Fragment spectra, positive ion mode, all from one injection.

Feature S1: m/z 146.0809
69.033:6[C4H5O+ (C2H7NO2 lost)] 86.060:100[C4H8NO+ (C2H4O2 lost)] 87.044:7[C4H7O2+ (C2H5NO lost)] 87.063:3 100.112:5 104.070:7[C4H10NO2+ (C2H2O lost)] 118.065:4 119.049:7 123.964:5 128.070:15
Best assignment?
Formula C6H11NO3, ion [M+H]+. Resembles 4-acetamidobutanoate (CC(=O)NCCCC(=O)O) but not peak for peak; possibly an isomer. (Carboxylic acids and derivatives). Eluted at 0.4 min.

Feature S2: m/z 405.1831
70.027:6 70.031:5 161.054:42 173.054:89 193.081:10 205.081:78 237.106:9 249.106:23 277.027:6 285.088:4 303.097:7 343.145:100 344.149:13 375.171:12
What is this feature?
Unknown. Eluted at 0.8 min.

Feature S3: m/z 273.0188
82.945:7[CHCl2+] 118.065:54[C8H8N+] 119.049:14[C8H7O+] 146.060:44[C9H8NO+] 155.060:9[C10H7N2+] 158.060:14[C10H8NO+] 162.078:28[C9H10N2O+•] 163.086:60[C9H11N2O+] 164.070:7[C9H10NO2+] 173.071:13[C10H9N2O+ (CH2Cl2O lost)] 210.021:10 219.032:39[C11H8ClN2O+ (H3ClO lost)] 255.008:29[C11H9Cl2N2O+ (H2O lost)] 273.019:100[C11H11Cl2N2O2+ precursor]
What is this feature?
Ion formula C11H11Cl2N2O2+; adduct and structure open. Eluted at 1.1 min.

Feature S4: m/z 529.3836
69.991:8 102.091:63[C5H12NO+] 123.117:12[C9H15+] 128.107:5[C7H14NO+] 146.117:48[C7H16NO2+] 184.170:7[C11H22NO+] 302.194:2 346.222:3[C17H32NO6+] 429.298:3[C27H41O4+] 529.384:100[C28H53N2O7+ precursor]
What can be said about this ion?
Likely formula C28H52N2O7 ([M+H]+, ion C28H53N2O7+). Eluted at 2.3 min.

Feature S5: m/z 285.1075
72.081:6[C4H10N+] 81.033:66[C5H5O+] 89.060:4 127.050:100[C5H7N2O2+] 187.075:5 217.015:4 285.109:13[C12H17N2O6+ precursor]
Annotation?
Likely formula C12H16N2O6 ([M+H]+, ion C12H17N2O6+). Eluted at 2.1 min.
Chance of each structure for C12H16N2O6 [M+H]+: 5'-O-acetylthymidine, CC(=O)OCC1OC(n2cc(C)c(=O)[nH]c2=O)CC1O (0.49); none of these (0.51)

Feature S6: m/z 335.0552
118.065:13[C8H8N+] 130.065:15[C9H8N+] 178.041:12[C10H9ClN+] 190.086:12[C11H12NO2+] 245.024:15[C10H11Cl2N2O+ (C3H6O3 lost)] 257.024:30[C11H11Cl2N2O+ (C2H6O3 lost)] 269.024:8[C12H11Cl2N2O+ (CH6O3 lost)] 270.042:11 283.012:9 287.034:100[C12H13Cl2N2O2+ (CH4O2 lost)] 288.057:10 293.058:14[C12H17Cl2NO3+•] 299.034:99[C13H13Cl2N2O2+ (2 H2O lost)] 300.037:8
Best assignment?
Likely formula C13H16Cl2N2O4 ([M+H]+, ion C13H17Cl2N2O4+). Class: Benzene and substituted derivatives. Eluted at 1.7 min.
Chance of each structure for C13H16Cl2N2O4 [M+H]+: CC(=O)Nc1ccc(C(O)C(CO)NC(=O)C(Cl)Cl)cc1 (0.44); none of these (0.56)

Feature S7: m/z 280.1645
69.070:6[C5H9+] 86.096:100[C5H12N+] 87.100:8 95.085:6[C7H11+] 114.055:25[C5H8NO2+] 120.081:25[C8H10N+] 148.075:18[C9H10NO+] 149.023:7[C8H5O3+] 166.086:5[C9H12NO2+] 167.081:10[C8H11N2O2+] 207.113:13[C11H15N2O2+ (C3H7NO lost)] 217.098:6[C12H13N2O2+ (C2H9NO lost)] 258.091:22 280.161:7
Annotation?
Ion formula C14H22N3O3+; adduct and structure open. Eluted at 2.8 min.

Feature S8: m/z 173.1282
72.081:18[C4H10N+] 86.096:40[C5H12N+ (C3H5NO2 lost)] 109.101:7 113.107:6[C6H13N2+ (C2H4O2 lost)] 114.055:6[C5H8NO2+ (C3H9N lost)] 114.091:100[C6H12NO+ (C2H5NO lost)] 115.094:4 128.951:7 131.118:67[C6H15N2O+ (C2H2O lost)] 131.974:5 132.102:14[C6H14NO2+ (C2H3N lost)] 146.961:7 156.065:4 173.128:20[C8H17N2O2+ precursor]
Which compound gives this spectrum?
[M+H]+ of C8H16N2O2. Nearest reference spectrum N-(4-acetamidobutyl)acetamide, CC(=O)NCCCCNC(C)=O; the fit is partial, so an isomer is as likely. Compound class: Organic acids and derivatives / Carboxylic acids and derivatives. Eluted at 0.4 min.

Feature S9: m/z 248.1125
71.013:6[C3H3O2+] 86.096:100[C5H12N+] 88.039:5[C3H6NO2+] 89.023:12[C3H5O3+] 116.034:6[C4H6NO3+] 132.102:19[C6H14NO2+] 156.102:12 202.107:53[C9H16NO4+ (CH2O2 lost)] 207.099:10 208.094:5 224.927:3 230.102:4[C10H16NO5+ (H2O lost)] 248.112:4[C10H18NO6+ precursor]
What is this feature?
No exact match. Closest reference: 2-(3-carboxypropanoylamino)-3-methylpentanoic acid, CCC(C)C(NC(=O)CCC(=O)O)C(=O)O ([M+H]+ 232.1179), shifted by +15.9949 (+O). That gives C10H17NO6 ([M+H]+). Treat the relationship as a lead only. Eluted at 1.8 min.

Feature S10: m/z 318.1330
86.096:72[C5H12N+] 97.028:6[C5H5O2+] 120.044:10[C7H6NO+] 135.080:11[C9H11O+] 138.055:9[C7H8NO2+] 139.075:13[C8H11O2+] 150.055:10[C8H8NO2+] 163.075:34[C10H11O2+] 181.086:100[C10H13O3+] 188.070:36[C11H10NO2+] 205.097:32 272.095:11 282.112:8[C17H16NO3+ (2 H2O lost)] 318.133:22[C17H20NO5+ precursor]
Best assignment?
Ion formula probably C17H20NO5+. Eluted at 2.9 min.

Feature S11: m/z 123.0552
80.049:11[C5H6N+ (HNCO lost)] 95.049:1 96.044:4[C5H6NO+ (HCN lost)] 100.024:1 105.037:2 106.029:1[C6H4NO+ (NH3 lost)] 123.055:100[C6H7N2O+ precursor]
Which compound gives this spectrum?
Nicotinamide, NC(=O)c1cccnc1; C6H6N2O, [M+H]+. No standard was run. Class: Pyridines and derivatives. Eluted at 0.3 min.
Chance of each structure for C6H6N2O [M+H]+: Nicotinamide, NC(=O)c1cccnc1 (0.93); none of these (0.07)

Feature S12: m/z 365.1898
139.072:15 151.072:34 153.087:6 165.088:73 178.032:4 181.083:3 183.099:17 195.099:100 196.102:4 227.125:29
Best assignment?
Unknown. Eluted at 2.3 min.

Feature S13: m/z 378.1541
79.054:19[C6H7+] 95.049:25[C6H7O+] 105.070:14[C8H9+] 107.049:61[C7H7O+] 119.049:13[C8H7O+] 121.065:100[C8H9O+] 133.065:17[C9H9O+] 135.044:34[C8H7O2+] 137.060:13[C8H9O2+] 139.073:12 257.103:14 276.195:23 360.148:20 378.153:88[C19H24NO7+ precursor]
Identity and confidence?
Ion formula C19H24NO7+; adduct and structure open. Eluted at 3.2 min.

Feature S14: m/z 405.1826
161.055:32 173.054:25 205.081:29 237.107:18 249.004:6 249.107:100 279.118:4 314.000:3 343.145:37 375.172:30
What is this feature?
Unassigned. Eluted at 2.1 min.

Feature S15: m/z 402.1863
127.086:6[C6H11N2O+] 128.070:5[C6H10NO2+] 181.133:11[C10H17N2O+] 184.097:8[C9H14NO3+] 194.081:25[C10H12NO3+] 211.107:47[C10H15N2O3+] 212.092:28[C10H14NO4+] 227.139:25[C11H19N2O3+] 257.113:57[C11H17N2O5+] 311.159:24[C15H23N2O5+ (C2H5NO3 lost)] 356.181:31[C16H26N3O6+ (CH2O2 lost)] 357.165:100[C16H25N2O7+ (CH3NO lost)] 358.168:12 402.187:21[C17H28N3O8+ precursor]
Best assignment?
Likely formula C17H27N3O8 ([M+H]+, ion C17H28N3O8+). Eluted at 3.4 min.

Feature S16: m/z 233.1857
69.070:4 72.044:10[C3H6NO+] 86.096:32[C5H12N+] 87.100:7 101.023:4 128.107:98[C7H14NO+] 129.110:4 146.117:100[C7H16NO2+ (C4H9NO lost)] 147.121:4 169.105:3 187.116:5 188.128:99[C9H18NO3+ (C2H7N lost)] 189.131:6 215.110:3
What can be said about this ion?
Ion formula C11H25N2O3+; adduct and structure open. Eluted at 2.6 min.
Chance of each structure for C11H21NO3 [M+NH4]+: 7-(butanoylamino)heptanoic acid, CCCC(=O)NCCCCCCC(=O)O (0.18); none of these (0.82)

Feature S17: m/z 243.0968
84.960:11 99.044:10[C5H7O2+] 102.091:11[C5H12NO+] 112.037:9 117.054:20[C5H9O3+] 123.117:6[C9H15+] 127.050:100[C5H7N2O2+] 128.070:6[C6H10NO2+] 139.073:6 144.102:18[C7H14NO2+ (C3HNO3 lost)] 153.052:6 193.138:13 202.069:6 224.089:6
Identity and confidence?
Likely formula C10H14N2O5 ([M+H]+, ion C10H15N2O5+). Eluted at 0.5 min.
Chance of each structure for C10H14N2O5 [M+H]+: Thymidine, Cc1cn(C2CC(O)C(CO)O2)c(=O)[nH]c1=O (0.14); none of these (0.86)

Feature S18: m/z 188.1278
57.070:6 60.045:11 69.070:10 72.044:25 86.096:65[C5H12N+] 100.076:6 104.070:14 125.096:7 128.107:96[C7H14NO+ (C2H4O2 lost)] 135.080:6 146.117:100[C7H16NO2+ (C2H2O lost)] 147.080:20 170.117:26[C9H16NO2+ (H2O lost)] 188.128:8[C9H18NO3+ precursor]
What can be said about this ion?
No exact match. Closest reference: N-acetyl-l-leucine, CC(=O)NC(CC(C)C)C(=O)O ([M+H]+ 174.1125), shifted by +14.0157 (+CH2). So [M+H]+ of C9H17NO3. The formula is firmer than the structure. Eluted at 2.8 min.

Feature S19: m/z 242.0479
58.065:9[C3H8N+] 81.070:7[C6H9+] 117.070:19[C9H9+] 123.117:11 140.016:30[C6H6NOS+] 154.032:53[C7H8NOS+ (C3H4O3 lost)] 163.075:9[C10H11O2+ (HNO2S lost)] 177.091:8 181.085:8 182.027:100[C8H8NO2S+ (C2H4O2 lost)] 182.044:15[C8H8NO4+ (C2H4S lost)] 196.043:21[C9H10NO2S+ (CH2O2 lost)] 200.037:40[C8H10NO3S+ (C2H2O lost)] 202.107:8
Annotation?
Likely formula C10H11NO4S ([M+H]+, ion C10H12NO4S+). Eluted at 2.6 min.
Chance of each structure for C10H11NO4S [M+H]+: 2-(5-acetamido-2-hydroxyphenyl)sulfanylacetic acid, CC(=O)Nc1ccc(O)c(SCC(=O)O)c1 (0.15); CC(=O)Nc1cc(SCC(=O)O)ccc1O (in silico) (0.09); none of these (0.76)

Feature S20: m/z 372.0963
55.054:10[C4H7+] 57.070:12[C4H9+] 71.085:16[C5H11+] 97.028:60[C5H5O2+] 97.101:30[C7H13+] 101.060:30[C5H9O2+] 111.044:26[C6H7O2+] 123.080:10[C8H11O+] 129.054:46[C6H9O3+] 136.062:100[C5H6N5+] 141.065:9[C6H9N2O2+] 147.065:62[C6H11O4+] 300.075:33[C10H14N5O4S+ (C3H4O2 lost)] 372.096:15[C13H18N5O6S+ precursor]
Best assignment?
Likely formula C13H17N5O6S ([M+H]+, ion C13H18N5O6S+). Class: 5'-deoxyribonucleosides. Eluted at 0.4 min.
Chance of each structure for C13H17N5O6S [M+H]+: Nc1ncnc2c1ncn2C1OC(CS(=O)CCC(=O)O)C(O)C1O (in silico) (0.12); none of these (0.88)

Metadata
Sample origin: Alternaria
MS platform: Q Exactive
Extract: ethyl acetate
Method: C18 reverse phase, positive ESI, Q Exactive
Time: 3 weeks
Material: fungal culture extract
Title: Chemical and Genetic Fungal Diversity
